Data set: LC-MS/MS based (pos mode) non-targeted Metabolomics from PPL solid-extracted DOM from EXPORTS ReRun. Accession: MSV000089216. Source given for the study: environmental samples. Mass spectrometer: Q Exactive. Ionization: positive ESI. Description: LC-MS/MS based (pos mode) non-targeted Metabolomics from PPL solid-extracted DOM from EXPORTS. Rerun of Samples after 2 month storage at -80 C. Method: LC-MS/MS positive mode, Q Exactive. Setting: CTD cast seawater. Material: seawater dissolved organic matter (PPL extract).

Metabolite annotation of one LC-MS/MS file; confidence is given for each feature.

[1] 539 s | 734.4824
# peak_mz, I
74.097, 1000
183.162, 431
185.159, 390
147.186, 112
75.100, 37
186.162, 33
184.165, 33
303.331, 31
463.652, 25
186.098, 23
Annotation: Unknown.

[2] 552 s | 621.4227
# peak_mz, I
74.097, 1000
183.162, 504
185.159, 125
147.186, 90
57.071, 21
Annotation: No annotation.

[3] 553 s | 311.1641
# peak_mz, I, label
237.128, 1000, C17H17O+
279.138, 188, C19H19O2+
311.162, 164, precursor
251.143, 92, C18H19O+
159.117, 73, C12H15+
223.110, 65, 
209.133, 64, C16H17+
296.141, 56, 
195.117, 48, C15H15+
145.100, 47, 
Annotation: Ion formula C20H23O3+; adduct and structure open. (p = 1.00)

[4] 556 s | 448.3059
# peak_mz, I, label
74.097, 1000, C4H12N+
57.071, 107, C4H9+
218.751, 88, 
416.406, 60, 
438.032, 53, 
Annotation: Ion formula C26H42NO5+; adduct and structure open. (p = 0.93).
Candidates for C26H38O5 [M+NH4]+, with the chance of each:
0.15 Lupulone C, CC(C)=CCC1(CC=C(C)C)C(=O)C(C(=O)CC(C)C)=C2OC(C(C)(C)O)CC2=C1O
0.85 not listed

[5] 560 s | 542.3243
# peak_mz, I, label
184.073, 1000, C5H15NO4P+
104.107, 848, C5H14NO+
74.097, 466, C4H12N+
86.097, 284, C5H12N+
125.000, 122, C2H6O4P+
60.082, 94, C3H10N+
303.319, 61, 
57.071, 60, C4H9+
303.355, 37, 
71.074, 32, 
Annotation: lysophosphatidylcholine; LPC 20:5; C28H48NO7P; [M+H]+.

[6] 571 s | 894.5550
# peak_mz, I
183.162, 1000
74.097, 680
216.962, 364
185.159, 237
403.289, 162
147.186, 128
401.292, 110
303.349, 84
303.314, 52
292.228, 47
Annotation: No annotation.

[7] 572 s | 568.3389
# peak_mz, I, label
184.073, 1000, C5H15NO4P+
74.097, 365, C4H12N+
86.097, 190, C5H12N+
125.000, 99, C2H6O4P+
60.082, 46, C3H10N+
219.922, 45, 
132.056, 40, 
219.897, 37, 
57.071, 36, 
104.108, 27, 
Annotation: Fragments are those of a lysophosphatidylcholine. Mass fits LPC 22:6, C30H50NO7P, as [M+H]+.

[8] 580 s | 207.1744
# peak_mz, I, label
207.174, 1000, precursor
95.086, 641, C7H11+
189.164, 617, C14H21+
115.964, 574, 
133.101, 432, C10H13+
109.102, 357, C8H13+
81.071, 353, C6H9+
119.086, 280, C9H11+
67.055, 262, C5H7+
83.086, 257, C6H11+
Annotation: Ion formula C14H23O+; adduct and structure open. (p = 1.00)

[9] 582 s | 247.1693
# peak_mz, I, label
165.091, 1000, C10H13O2+
124.087, 625, 
247.169, 314, precursor
159.116, 132, C12H15+
95.086, 114, C7H11+
105.070, 86, C8H9+
57.070, 86, C4H9+
121.101, 82, C9H13+
187.111, 71, 
218.933, 69, 
Annotation: Ion formula C16H23O2+; adduct and structure open. (p = 0.99)

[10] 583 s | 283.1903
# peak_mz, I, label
195.138, 1000, C12H19O2+
109.101, 272, C8H13+
57.071, 216, C4H9+
149.133, 193, C11H17+
139.075, 180, C8H11O2+
135.080, 178, C9H11O+
151.148, 172, C11H19+
95.086, 123, C7H11+
167.143, 121, C11H19O+
191.143, 83, 
Annotation: Likely formula C16H26O4 ([M+H]+, ion C16H27O4+). (p = 0.94)

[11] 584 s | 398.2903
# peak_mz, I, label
74.097, 1000, C4H12N+
57.070, 140, C4H9+
70.961, 34, 
136.080, 30, 
Annotation: Ion formula C22H40NO5+; adduct and structure open. (p = 0.98).
Candidates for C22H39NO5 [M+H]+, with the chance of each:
0.10 CC(C)CC(CC=C1CC(CO)(CN(O)C(=O)C(C)(C)C)OC1=O)CC(C)C
0.90 not listed

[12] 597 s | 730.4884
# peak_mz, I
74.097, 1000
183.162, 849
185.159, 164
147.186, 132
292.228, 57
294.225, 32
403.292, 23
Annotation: Not annotated.

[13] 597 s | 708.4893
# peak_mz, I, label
89.060, 1000, C4H9O2+
57.071, 595, C4H9+
133.086, 562, C6H13O3+
74.097, 268, 
277.216, 236, C18H29O2+
233.189, 229, 
121.065, 177, C8H9O+
303.322, 167, 
87.045, 143, C4H7O2+
177.112, 105, C8H17O4+
Annotation: Ion formula C36H70NO12+; adduct and structure open. Class: Benzene and substituted derivatives. (p = 0.99)

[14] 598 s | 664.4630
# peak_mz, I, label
89.060, 1000, C4H9O2+
57.071, 612, C4H9+
133.086, 443, C6H13O3+
277.216, 247, C18H29O2+
233.190, 219, C16H25O+
121.065, 191, C8H9O+
87.044, 170, C4H7O2+
74.097, 169, 
177.112, 137, C8H17O4+
218.799, 127, 
Annotation: Likely formula C34H62O11 ([M+NH4]+, ion C34H66NO11+). (p = 0.97).
Candidates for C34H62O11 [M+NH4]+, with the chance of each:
0.48 Oxtoxynol-10, CC(C)(C)CC(C)(C)c1ccc(OCCOCCOCCOCCOCCOCCOCCOCCOCCOCCO)cc1
0.10 CCCCCCCCc1ccc(OCCOCCOCCOCCOCCOCCOCCOCCOCCOCCO)cc1
0.42 not listed

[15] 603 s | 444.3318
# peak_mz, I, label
89.060, 1000, 
57.071, 760, C4H9+
121.065, 653, C8H9O+
315.180, 475, 
133.086, 474, 
74.097, 422, 
165.091, 421, C10H13O2+
218.160, 230, 
233.191, 215, C16H25O+
277.216, 179, 
Annotation: Ion formula C24H46NO6+; adduct and structure open. Class: Benzene and substituted derivatives. (p = 1.00)

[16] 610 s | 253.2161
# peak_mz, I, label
95.086, 1000, C7H11+
81.070, 715, C6H9+
109.102, 611, C8H13+
69.071, 435, C5H9+
67.055, 428, C5H7+
83.086, 269, C6H11+
123.117, 221, C9H15+
217.196, 215, C16H25+
57.070, 191, C4H9+
55.055, 173, C4H7+
Annotation: Ion formula C16H29O2+; adduct and structure open. (p = 1.00)

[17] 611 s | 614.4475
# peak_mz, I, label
227.200, 1000, C14H27O2+
74.097, 486, 
89.060, 250, C4H9O2+
57.070, 95, C4H9+
369.730, 71, 
84.118, 67, 
80.948, 66, 
Annotation: Ion formula C30H64NO11+; adduct and structure open. Class: Fatty Acyls. (p = 1.00)

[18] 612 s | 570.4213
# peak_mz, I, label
227.201, 1000, C14H27O2+
74.097, 708, 
89.060, 145, C4H9O2+
132.055, 142, 
227.177, 83, 
57.071, 81, C4H9+
330.336, 60, 
216.953, 57, 
78.074, 47, 
79.878, 47, 
Annotation: Ion formula C28H60NO10+; adduct and structure open. Class: Fatty Acyls. (p = 0.99)

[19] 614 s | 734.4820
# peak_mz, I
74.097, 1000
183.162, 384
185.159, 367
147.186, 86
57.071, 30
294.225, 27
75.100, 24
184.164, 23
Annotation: Unknown.

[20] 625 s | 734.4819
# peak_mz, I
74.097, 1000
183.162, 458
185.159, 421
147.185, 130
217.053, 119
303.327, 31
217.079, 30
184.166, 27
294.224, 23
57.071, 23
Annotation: No confident match or formula.

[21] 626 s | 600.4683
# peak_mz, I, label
89.060, 1000, C4H9O2+
133.086, 364, C6H13O3+
57.071, 316, C4H9+
71.086, 292, C5H11+
85.102, 194, C6H13+
177.112, 93, C8H17O4+
73.065, 89, C4H9O+
87.045, 61, C4H7O2+
74.097, 43, 
117.091, 43, C6H13O2+
Annotation: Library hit: Polidocanol; C30H62O10; [M+NH4]+; CCCCCCCCCCCCOCCOCCOCCOCCOCCOCCOCCOCCOCCO. The spectrum does not place double bonds or branches. Belongs to Organooxygen compounds.

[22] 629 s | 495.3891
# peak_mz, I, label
89.060, 1000, C4H9O2+
57.071, 387, C4H9+
74.097, 318, 
71.086, 303, C5H11+
133.086, 295, C6H13O3+
216.988, 220, 
85.102, 193, C6H13+
216.961, 100, 
73.065, 93, C4H9O+
303.318, 77, 
Annotation: Likely formula C26H54O8 ([M+H]+, ion C26H55O8+). Class: Organooxygen compounds. (p = 0.93).
Candidates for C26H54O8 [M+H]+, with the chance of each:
0.48 Dodecylheptaglycol, CCCCCCCCCCCCOCCOCCOCCOCCOCCOCCOCCO
0.52 not listed

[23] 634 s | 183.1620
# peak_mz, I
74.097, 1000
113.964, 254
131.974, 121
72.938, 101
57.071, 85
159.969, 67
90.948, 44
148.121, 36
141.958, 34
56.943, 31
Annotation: Not annotated.

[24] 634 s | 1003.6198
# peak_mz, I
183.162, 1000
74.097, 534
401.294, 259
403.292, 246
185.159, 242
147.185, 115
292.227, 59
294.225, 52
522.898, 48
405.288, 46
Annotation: Unknown.

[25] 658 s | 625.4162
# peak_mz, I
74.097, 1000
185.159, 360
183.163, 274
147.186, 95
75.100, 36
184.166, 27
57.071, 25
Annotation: No annotation.

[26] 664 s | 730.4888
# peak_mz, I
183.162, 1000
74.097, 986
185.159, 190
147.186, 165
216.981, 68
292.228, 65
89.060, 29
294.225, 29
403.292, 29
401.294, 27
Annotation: No annotation.

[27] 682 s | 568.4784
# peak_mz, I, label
89.060, 1000, 
74.097, 622, 
133.086, 383, 
57.071, 307, C4H9+
71.086, 262, C5H11+
85.102, 211, C6H13+
132.055, 123, 
177.112, 88, 
73.065, 63, C4H9O+
69.071, 62, C5H9+
Annotation: Ion formula C30H66NO8+; adduct and structure open. Class: Organooxygen compounds. (p = 1.00)

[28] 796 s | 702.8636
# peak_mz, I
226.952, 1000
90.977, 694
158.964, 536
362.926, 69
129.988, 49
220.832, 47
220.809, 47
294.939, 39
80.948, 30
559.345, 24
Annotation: No confident match or formula.

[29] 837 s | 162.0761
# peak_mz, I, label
73.029, 1000, C3H5O2+
116.071, 356, C5H10NO2+
70.066, 112, C4H8N+
138.993, 86, 
162.076, 37, precursor
Annotation: Ion formula C6H12NO4+; adduct and structure open. (p = 0.99)
